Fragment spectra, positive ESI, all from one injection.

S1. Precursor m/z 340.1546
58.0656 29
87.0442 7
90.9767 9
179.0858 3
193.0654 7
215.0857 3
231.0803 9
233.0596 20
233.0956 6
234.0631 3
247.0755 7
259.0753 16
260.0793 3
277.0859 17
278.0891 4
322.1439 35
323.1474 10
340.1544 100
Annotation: Likely formula C20H21NO4 ([M+H]+, ion C20H22NO4+). Elutes at 3.7 min.
Peak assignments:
m/z 340.1544 C20H22NO4+ (precursor)
m/z 322.1439 C20H20NO3+ (loss of H2O)
m/z 277.0859 C18H13O3+ (loss of C2H9NO)
m/z 259.0753 C18H11O2+ (loss of C2H11NO2)
m/z 247.0755 C17H11O2+ (loss of C3H11NO2)
m/z 233.0956 C17H13O+ (loss of C3H9NO3)
m/z 231.0803 C17H11O+ (loss of C3H11NO3)
m/z 215.0857 C17H11+ (loss of C3H11NO4)
m/z 193.0654 C14H9O+ (loss of C6H13NO3)
m/z 179.0858 C14H11+ (loss of C6H11NO4)
m/z 87.0442 C4H7O2+
m/z 58.0656 C3H8N+

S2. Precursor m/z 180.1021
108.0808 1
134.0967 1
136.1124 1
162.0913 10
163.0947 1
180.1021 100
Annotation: Likely formula C10H13NO2 ([M+H]+, ion C10H14NO2+). Elutes at 3.8 min.
Peak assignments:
m/z 180.1021 C10H14NO2+ (precursor)
m/z 162.0913 C10H12NO+ (loss of H2O)
m/z 136.1124 C9H14N+ (loss of CO2)
m/z 134.0967 C9H12N+ (loss of CH2O2)
m/z 108.0808 C7H10N+ (loss of C3H4O2)

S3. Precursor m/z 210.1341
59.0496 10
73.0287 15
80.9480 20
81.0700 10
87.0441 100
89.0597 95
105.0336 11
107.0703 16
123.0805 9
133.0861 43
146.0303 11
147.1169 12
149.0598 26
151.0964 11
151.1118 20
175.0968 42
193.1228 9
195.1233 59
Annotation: Likely formula C8H16O5 ([M+NH4]+, ion C8H20NO5+). Elutes at 3.8 min.
Peak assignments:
m/z 175.0968 C8H15O4+ (loss of H2O + NH3)
m/z 151.0964 C6H15O4+ (loss of C2H5NO)
m/z 133.0861 C6H13O3+ (loss of C2H7NO2)
m/z 107.0703 C4H11O3+ (loss of C4H9NO2)
m/z 105.0336 C7H5O+ (loss of CH15NO4)
m/z 89.0597 C4H9O2+ (loss of C4H11NO3)
m/z 87.0441 C4H7O2+ (loss of C4H13NO3)
m/z 81.0700 C6H9+ (loss of C2H11NO5)
m/z 73.0287 C3H5O2+ (loss of C5H15NO3)
m/z 59.0496 C3H7O+ (loss of C5H13NO4)

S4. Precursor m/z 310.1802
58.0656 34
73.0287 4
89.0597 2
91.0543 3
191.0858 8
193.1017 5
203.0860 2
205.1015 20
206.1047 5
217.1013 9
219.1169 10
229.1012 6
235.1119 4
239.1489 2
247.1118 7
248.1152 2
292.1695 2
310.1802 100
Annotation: Ion formula C20H24NO2+; adduct and structure open. Elutes at 3.9 min.
Peak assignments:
m/z 310.1802 C20H24NO2+ (precursor)
m/z 292.1695 C20H22NO+ (loss of H2O)
m/z 247.1118 C18H15O+ (loss of C2H9NO)
m/z 235.1119 C17H15O+ (loss of C3H9NO)
m/z 229.1012 C18H13+ (loss of C2H11NO2)
m/z 219.1169 C17H15+ (loss of C3H9NO2)
m/z 217.1013 C17H13+ (loss of C3H11NO2)
m/z 205.1015 C16H13+ (loss of C4H11NO2)
m/z 193.1017 C15H13+ (loss of C5H11NO2)
m/z 191.0858 C15H11+ (loss of C5H13NO2)
m/z 91.0543 C7H7+
m/z 73.0287 C3H5O2+
m/z 58.0656 C3H8N+

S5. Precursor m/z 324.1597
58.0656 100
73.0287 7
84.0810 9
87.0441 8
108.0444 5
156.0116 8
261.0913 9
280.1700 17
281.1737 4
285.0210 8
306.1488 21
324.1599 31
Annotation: Likely formula C20H21NO3 ([M+H]+, ion C20H22NO3+). Elutes at 3.9 min.
Peak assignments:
m/z 324.1599 C20H22NO3+ (precursor)
m/z 306.1488 C20H20NO2+ (loss of H2O)
m/z 280.1700 C19H22NO+ (loss of CO2)
m/z 261.0913 C18H13O2+ (loss of C2H9NO)
m/z 108.0444 C6H6NO+
m/z 87.0441 C4H7O2+
m/z 84.0810 C5H10N+
m/z 73.0287 C3H5O2+
m/z 58.0656 C3H8N+
Possible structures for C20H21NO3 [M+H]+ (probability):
40% CN(C)CCC=C1c2ccccc2COc2ccc(C(=O)O)cc21
60% not listed

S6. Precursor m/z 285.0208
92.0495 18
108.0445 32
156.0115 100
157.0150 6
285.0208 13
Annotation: Ion formula C10H10ClN4O2S+; adduct and structure open. Class: Benzene and substituted derivatives. Elutes at 3.9 min.
Peak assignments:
m/z 285.0208 C10H10ClN4O2S+ (precursor)
m/z 156.0115 C6H6NO2S+ (loss of C4H4ClN3)
m/z 108.0445 C6H6NO+ (loss of C4H4ClN3OS)
m/z 92.0495 C6H6N+ (loss of C4H4ClN3O2S)

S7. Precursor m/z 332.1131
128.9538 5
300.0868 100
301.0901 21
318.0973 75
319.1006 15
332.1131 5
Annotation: Likely formula C17H17NO6 ([M+H]+, ion C17H18NO6+). Elutes at 4.0 min.
Peak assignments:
m/z 332.1131 C17H18NO6+ (precursor)
m/z 318.0973 C16H16NO6+ (loss of CH2)
m/z 300.0868 C16H14NO5+ (loss of CH4O)

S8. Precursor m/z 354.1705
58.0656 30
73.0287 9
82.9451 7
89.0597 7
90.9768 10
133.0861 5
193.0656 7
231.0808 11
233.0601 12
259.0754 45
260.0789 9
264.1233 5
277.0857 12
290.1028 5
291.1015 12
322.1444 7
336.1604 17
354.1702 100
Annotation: Ion formula C21H24NO4+; adduct and structure open. Elutes at 4.0 min.
Peak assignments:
m/z 354.1702 C21H24NO4+ (precursor)
m/z 336.1604 C21H22NO3+ (loss of H2O)
m/z 322.1444 C20H20NO3+ (loss of CH4O)
m/z 291.1015 C19H15O3+ (loss of C2H9NO)
m/z 277.0857 C18H13O3+ (loss of C3H11NO)
m/z 264.1233 C14H18NO4+ (loss of C7H6)
m/z 259.0754 C18H11O2+ (loss of C3H13NO2)
m/z 193.0656 C14H9O+ (loss of C7H15NO3)
m/z 73.0287 C3H5O2+
m/z 58.0656 C3H8N+

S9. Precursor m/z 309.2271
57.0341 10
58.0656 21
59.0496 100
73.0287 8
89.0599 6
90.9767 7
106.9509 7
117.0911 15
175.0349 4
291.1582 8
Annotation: Likely formula C15H32O6 ([M+H]+, ion C15H33O6+). Class: Organooxygen compounds. Elutes at 4.0 min.
Peak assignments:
m/z 117.0911 C6H13O2+ (loss of C9H20O4)
m/z 89.0599 C4H9O2+
m/z 73.0287 C3H5O2+
m/z 59.0496 C3H7O+
m/z 57.0341 C3H5O+
Possible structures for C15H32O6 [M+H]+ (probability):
28% PPG (5), CC(O)COC(C)COC(C)COC(C)COC(C)CO
8% CC(O)COCC(C)OC(C)COCC(C)OC(C)CO
4% CC(O)COC(C)COCC(C)OCC(C)OCC(C)O
3% OCCCOCCCOCCCOCCCOCCCO
57% not listed

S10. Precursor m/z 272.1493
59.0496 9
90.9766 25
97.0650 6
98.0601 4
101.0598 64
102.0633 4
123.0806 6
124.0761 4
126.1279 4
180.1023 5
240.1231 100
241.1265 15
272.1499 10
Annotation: Likely formula C13H21NO5 ([M+H]+, ion C13H22NO5+). Elutes at 4.1 min.
Peak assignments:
m/z 272.1499 C13H22NO5+ (precursor)
m/z 240.1231 C12H18NO4+ (loss of CH4O)
m/z 180.1023 C10H14NO2+ (loss of C3H8O3)
m/z 126.1279 C8H16N+ (loss of C5H6O5)
m/z 124.0761 C7H10NO+ (loss of C6H12O4)
m/z 123.0806 C8H11O+ (loss of C5H11NO4)
m/z 101.0598 C5H9O2+ (loss of C8H13NO3)
m/z 98.0601 C5H8NO+ (loss of C8H14O4)
m/z 97.0650 C6H9O+ (loss of C7H13NO4)
m/z 59.0496 C3H7O+
Possible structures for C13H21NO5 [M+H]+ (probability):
10% C=CC(=O)N(CCCC(=O)OC)CCCC(=O)OC
90% not listed

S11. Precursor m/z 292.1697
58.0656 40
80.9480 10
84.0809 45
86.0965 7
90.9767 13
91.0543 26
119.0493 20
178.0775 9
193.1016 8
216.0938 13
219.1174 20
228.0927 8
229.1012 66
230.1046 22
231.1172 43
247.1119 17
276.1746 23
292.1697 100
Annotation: Likely formula C20H21NO ([M+H]+, ion C20H22NO+). Elutes at 4.1 min.
Peak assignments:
m/z 292.1697 C20H22NO+ (precursor)
m/z 247.1119 C18H15O+ (loss of C2H7N)
m/z 231.1172 C18H15+ (loss of C2H7NO)
m/z 229.1012 C18H13+ (loss of C2H9NO)
m/z 228.0927 C18H12+•
m/z 219.1174 C17H15+ (loss of C3H7NO)
m/z 216.0938 C17H12+•
m/z 193.1016 C15H13+ (loss of C5H9NO)
m/z 178.0775 C14H10+•
m/z 119.0493 C8H7O+ (loss of C12H15N)
m/z 91.0543 C7H7+
m/z 86.0965 C5H12N+
m/z 84.0809 C5H10N+
m/z 58.0656 C3H8N+
Possible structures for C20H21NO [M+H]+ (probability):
22% CN(C)CCC=C1c2ccccc2C2OC2c2ccccc21
6% CN(C)CCC=C1c2ccccc2CC(=O)c2ccccc21 (in silico)
3% CN(C)CC1CC2=C(O1)c1ccccc1Cc1ccccc12
69% not listed

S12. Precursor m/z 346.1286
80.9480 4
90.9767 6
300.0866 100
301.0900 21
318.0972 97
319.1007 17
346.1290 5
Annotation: Likely formula C18H19NO6 ([M+H]+, ion C18H20NO6+). Elutes at 4.3 min.
Peak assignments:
m/z 346.1290 C18H20NO6+ (precursor)
m/z 318.0972 C16H16NO6+ (loss of C2H4)
m/z 300.0866 C16H14NO5+ (loss of C2H6O)

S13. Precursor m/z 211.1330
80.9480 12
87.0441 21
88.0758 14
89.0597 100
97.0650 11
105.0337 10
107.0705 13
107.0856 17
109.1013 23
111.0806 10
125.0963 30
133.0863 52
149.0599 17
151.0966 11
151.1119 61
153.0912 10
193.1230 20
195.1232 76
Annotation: Likely formula C12H18O3 ([M+H]+, ion C12H19O3+). Elutes at 4.3 min.
Peak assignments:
m/z 193.1230 C12H17O2+ (loss of H2O)
m/z 153.0912 C9H13O2+ (loss of C3H6O)
m/z 151.1119 C10H15O+ (loss of C2H4O2)
m/z 149.0599 C9H9O2+ (loss of C3H10O)
m/z 125.0963 C8H13O+ (loss of C4H6O2)
m/z 111.0806 C7H11O+ (loss of C5H8O2)
m/z 109.1013 C8H13+ (loss of C4H6O3)
m/z 107.0856 C8H11+ (loss of C4H8O3)
m/z 107.0705 C4H11O3+ (loss of C8H8)
m/z 105.0337 C7H5O+ (loss of C5H14O2)
m/z 97.0650 C6H9O+ (loss of C6H10O2)
m/z 87.0441 C4H7O2+ (loss of C8H12O)

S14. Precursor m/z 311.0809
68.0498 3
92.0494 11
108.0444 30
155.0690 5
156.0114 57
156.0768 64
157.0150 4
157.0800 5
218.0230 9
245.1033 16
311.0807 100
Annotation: Sulfadimethoxine, C12H14N4O4S, [M+H]+, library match (level 2). SMILES COc1cc(NS(=O)(=O)c2ccc(N)cc2)nc(OC)n1 Could also be Sulfadoxine (COc1ncnc(NS(=O)(=O)c2ccc(N)cc2)c1OC). Class: Benzenoids > Benzene and substituted derivatives. Elutes at 4.4 min.
Peak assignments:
m/z 311.0807 C12H15N4O4S+ (precursor)
m/z 245.1033 C12H13N4O2+ (loss of H2O2S)
m/z 218.0230 C6H8N3O4S+ (loss of C6H7N)
m/z 156.0768 C6H10N3O2+ (loss of C6H5NO2S)
m/z 156.0114 C6H6NO2S+ (loss of C6H9N3O2)
m/z 108.0444 C6H6NO+
m/z 92.0494 C6H6N+

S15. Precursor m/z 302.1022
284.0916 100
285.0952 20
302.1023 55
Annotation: Ion formula C16H16NO5+; adduct and structure open. Elutes at 4.5 min.
Peak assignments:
m/z 302.1023 C16H16NO5+ (precursor)
m/z 284.0916 C16H14NO4+ (loss of H2O)

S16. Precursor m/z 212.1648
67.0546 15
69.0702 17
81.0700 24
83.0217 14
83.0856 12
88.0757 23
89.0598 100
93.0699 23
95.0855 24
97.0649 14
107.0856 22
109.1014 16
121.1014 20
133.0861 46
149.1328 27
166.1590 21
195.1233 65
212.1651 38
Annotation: Ion formula C12H22NO2+; adduct and structure open. Elutes at 4.5 min.
Peak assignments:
m/z 212.1651 C12H22NO2+ (precursor)
m/z 166.1590 C11H20N+ (loss of CH2O2)
m/z 149.1328 C11H17+ (loss of CH5NO2)
m/z 121.1014 C9H13+ (loss of C3H9NO2)
m/z 109.1014 C8H13+ (loss of C4H9NO2)
m/z 107.0856 C8H11+ (loss of C4H11NO2)
m/z 97.0649 C6H9O+ (loss of C6H13NO)
m/z 95.0855 C7H11+ (loss of C5H11NO2)
m/z 93.0699 C7H9+ (loss of C5H13NO2)
m/z 88.0757 C4H10NO+ (loss of C8H12O)
m/z 83.0856 C6H11+ (loss of C6H11NO2)
m/z 81.0700 C6H9+ (loss of C6H13NO2)
m/z 69.0702 C5H9+ (loss of C7H13NO2)
m/z 67.0546 C5H7+ (loss of C7H15NO2)

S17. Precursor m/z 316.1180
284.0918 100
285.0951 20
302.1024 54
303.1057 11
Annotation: Likely formula C17H17NO5 ([M+H]+, ion C17H18NO5+). Elutes at 4.5 min.
Peak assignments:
m/z 302.1024 C16H16NO5+ (loss of CH2)
m/z 284.0918 C16H14NO4+ (loss of CH4O)

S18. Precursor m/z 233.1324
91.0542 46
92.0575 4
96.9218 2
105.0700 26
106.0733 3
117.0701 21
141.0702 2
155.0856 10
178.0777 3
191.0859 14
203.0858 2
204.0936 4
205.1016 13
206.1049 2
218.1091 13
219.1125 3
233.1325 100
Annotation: Ion formula C18H17+; adduct and structure open. Elutes at 4.6 min.
Peak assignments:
m/z 233.1325 C18H17+ (precursor)
m/z 218.1091 C17H14+•
m/z 205.1016 C16H13+ (loss of C2H4)
m/z 203.0858 C16H11+ (loss of C2H6)
m/z 191.0859 C15H11+ (loss of C3H6)
m/z 155.0856 C12H11+ (loss of C6H6)
m/z 141.0702 C11H9+ (loss of C7H8)
m/z 117.0701 C9H9+ (loss of C9H8)
m/z 105.0700 C8H9+ (loss of C10H8)
m/z 91.0542 C7H7+ (loss of C11H10)

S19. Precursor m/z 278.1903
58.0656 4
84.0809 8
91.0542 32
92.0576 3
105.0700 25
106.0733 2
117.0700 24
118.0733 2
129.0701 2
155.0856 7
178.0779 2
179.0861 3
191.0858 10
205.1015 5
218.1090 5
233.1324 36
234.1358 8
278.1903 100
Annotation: C20H23N, seen as [M+H]+. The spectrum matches Amitriptyline, CN(C)CCC=C1c2ccccc2CCc2ccccc21 (MSI level 2). Class: Benzenoids > Dibenzocycloheptenes. Elutes at 4.6 min.
Peak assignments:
m/z 278.1903 C20H24N+ (precursor)
m/z 233.1324 C18H17+ (loss of C2H7N)
m/z 218.1090 C17H14+•
m/z 205.1015 C16H13+ from *C=C1c2ccccc2CCc2ccccc21
m/z 191.0858 C15H11+ (loss of C5H13N)
m/z 179.0861 C14H11+ (loss of C6H13N)
m/z 155.0856 C12H11+ (loss of C8H13N)
m/z 129.0701 C10H9+ (loss of C10H15N)
m/z 117.0700 C9H9+ (loss of C11H15N)
m/z 105.0700 C8H9+ (loss of C12H15N)
m/z 91.0542 C7H7+ benzyl/tropylium
m/z 84.0809 C5H10N+ (loss of C15H14)
m/z 58.0656 C3H8N+ dimethyliminium

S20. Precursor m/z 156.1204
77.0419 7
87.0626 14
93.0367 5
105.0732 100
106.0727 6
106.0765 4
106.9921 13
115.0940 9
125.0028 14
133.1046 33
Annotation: Unknown. Elutes at 4.7 min.

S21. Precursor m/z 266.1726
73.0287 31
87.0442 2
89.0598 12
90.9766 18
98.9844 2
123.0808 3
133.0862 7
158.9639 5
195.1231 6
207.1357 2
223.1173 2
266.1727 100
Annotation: Likely formula C13H25NO3 ([M+Na]+, ion C13H25NNaO3+). Class: Fatty Acyls. Another ion of the same compound would help confirm this. Elutes at 4.8 min.
Peak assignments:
m/z 266.1727 C13H25NNaO3+ (precursor)
m/z 207.1357 C11H20NaO2+ (loss of C2H5NO)
m/z 123.0808 C8H11O+ (loss of C5H14NNaO2)
m/z 87.0442 C4H7O2+ (loss of C9H18NNaO)
m/z 73.0287 C3H5O2+ (loss of C10H20NNaO)

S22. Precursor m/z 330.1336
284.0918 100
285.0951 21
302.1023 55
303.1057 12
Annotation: Likely formula C18H19NO5 ([M+H]+, ion C18H20NO5+). Elutes at 4.8 min.
Peak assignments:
m/z 302.1023 C16H16NO5+ (loss of C2H4)
m/z 284.0918 C16H14NO4+ (loss of C2H6O)

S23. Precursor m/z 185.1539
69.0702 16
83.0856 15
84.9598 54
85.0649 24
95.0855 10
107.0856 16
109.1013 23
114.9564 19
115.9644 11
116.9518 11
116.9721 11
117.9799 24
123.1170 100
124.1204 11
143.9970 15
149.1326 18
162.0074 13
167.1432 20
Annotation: Likely formula C11H20O2 ([M+H]+, ion C11H21O2+). Elutes at 4.9 min.
Peak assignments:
m/z 167.1432 C11H19O+ (loss of H2O)
m/z 149.1326 C11H17+ (loss of 2 H2O)
m/z 123.1170 C9H15+ (loss of C2H6O2)
m/z 109.1013 C8H13+ (loss of C3H8O2)
m/z 107.0856 C8H11+ (loss of C3H10O2)
m/z 95.0855 C7H11+ (loss of C4H10O2)
m/z 85.0649 C5H9O+ (loss of C6H12O)
m/z 83.0856 C6H11+ (loss of C5H10O2)
m/z 69.0702 C5H9+ (loss of C6H12O2)

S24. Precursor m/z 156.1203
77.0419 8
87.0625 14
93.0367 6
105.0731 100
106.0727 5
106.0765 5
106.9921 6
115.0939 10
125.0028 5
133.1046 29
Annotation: Unassigned. Elutes at 5.1 min.

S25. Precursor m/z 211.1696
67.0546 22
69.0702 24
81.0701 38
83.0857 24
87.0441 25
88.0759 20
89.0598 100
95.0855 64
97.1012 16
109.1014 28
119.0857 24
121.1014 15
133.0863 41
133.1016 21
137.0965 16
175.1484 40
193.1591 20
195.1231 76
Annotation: Likely formula C13H22O2 ([M+H]+, ion C13H23O2+). Elutes at 5.1 min.
Peak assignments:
m/z 193.1591 C13H21O+ (loss of H2O)
m/z 175.1484 C13H19+ (loss of 2 H2O)
m/z 137.0965 C9H13O+ (loss of C4H10O)
m/z 133.1016 C10H13+ (loss of C3H10O2)
m/z 121.1014 C9H13+ (loss of C4H10O2)
m/z 109.1014 C8H13+ (loss of C5H10O2)
m/z 97.1012 C7H13+ (loss of C6H10O2)
m/z 95.0855 C7H11+ (loss of C6H12O2)
m/z 87.0441 C4H7O2+ (loss of C9H16)
m/z 83.0857 C6H11+ (loss of C7H12O2)
m/z 81.0701 C6H9+ (loss of C7H14O2)
m/z 69.0702 C5H9+ (loss of C8H14O2)
m/z 67.0546 C5H7+ (loss of C8H16O2)

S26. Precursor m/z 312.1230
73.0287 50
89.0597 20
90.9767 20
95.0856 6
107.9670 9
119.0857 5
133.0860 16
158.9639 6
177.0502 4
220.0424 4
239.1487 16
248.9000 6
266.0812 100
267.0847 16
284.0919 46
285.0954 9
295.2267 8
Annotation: Likely formula C18H17NO4 ([M+H]+, ion C18H18NO4+). Elutes at 5.1 min.
Peak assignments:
m/z 284.0919 C16H14NO4+ (loss of C2H4)
m/z 266.0812 C16H12NO3+ (loss of C2H6O)
m/z 119.0857 C9H11+ (loss of C9H7NO4)
m/z 95.0856 C7H11+
m/z 73.0287 C3H5O2+

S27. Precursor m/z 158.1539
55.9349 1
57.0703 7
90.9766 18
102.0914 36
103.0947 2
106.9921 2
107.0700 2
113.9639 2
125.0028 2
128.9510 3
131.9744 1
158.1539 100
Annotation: Likely formula C9H19NO ([M+H]+, ion C9H20NO+). Elutes at 5.2 min.
Peak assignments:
m/z 158.1539 C9H20NO+ (precursor)
m/z 102.0914 C5H12NO+ (loss of C4H8)
m/z 57.0703 C4H9+ (loss of C5H11NO)

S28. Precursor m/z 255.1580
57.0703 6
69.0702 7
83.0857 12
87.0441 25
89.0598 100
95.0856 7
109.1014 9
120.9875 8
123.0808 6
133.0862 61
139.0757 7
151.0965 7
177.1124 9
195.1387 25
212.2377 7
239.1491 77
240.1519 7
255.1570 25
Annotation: Likely formula C14H22O4 ([M+H]+, ion C14H23O4+). Elutes at 5.3 min.
Peak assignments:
m/z 255.1570 C14H23O4+ (precursor)
m/z 195.1387 C12H19O2+ (loss of C2H4O2)
m/z 151.0965 C6H15O4+ (loss of C8H8)
m/z 139.0757 C8H11O2+ (loss of C6H12O2)
m/z 123.0808 C8H11O+ (loss of C6H12O3)
m/z 109.1014 C8H13+ (loss of C6H10O4)
m/z 95.0856 C7H11+ (loss of C7H12O4)
m/z 87.0441 C4H7O2+ (loss of C10H16O2)
m/z 83.0857 C6H11+ (loss of C8H12O4)
m/z 69.0702 C5H9+ (loss of C9H14O4)
m/z 57.0703 C4H9+ (loss of C10H14O4)

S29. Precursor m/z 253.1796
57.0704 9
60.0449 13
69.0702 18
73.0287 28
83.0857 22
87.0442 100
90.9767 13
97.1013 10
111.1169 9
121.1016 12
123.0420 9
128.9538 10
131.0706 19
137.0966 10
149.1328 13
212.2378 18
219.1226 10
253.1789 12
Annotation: Ion formula C15H25O3+; adduct and structure open. Elutes at 5.3 min.
Peak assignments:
m/z 253.1789 C15H25O3+ (precursor)
m/z 149.1328 C11H17+ (loss of C4H8O3)
m/z 137.0966 C9H13O+ (loss of C6H12O2)
m/z 131.0706 C6H11O3+ (loss of C9H14)
m/z 121.1016 C9H13+ (loss of C6H12O3)
m/z 111.1169 C8H15+ (loss of C7H10O3)
m/z 97.1013 C7H13+ (loss of C8H12O3)
m/z 87.0442 C4H7O2+ (loss of C11H18O)
m/z 83.0857 C6H11+ (loss of C9H14O3)
m/z 73.0287 C3H5O2+ (loss of C12H20O)
m/z 69.0702 C5H9+ (loss of C10H16O3)
m/z 57.0704 C4H9+ (loss of C11H16O3)

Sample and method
MS platform: Q Exactive
Study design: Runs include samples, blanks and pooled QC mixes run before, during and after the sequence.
This injection: method: start of sequence; run type: pooled QC
Data set: Laboratory UC Berkeley Metabolomics
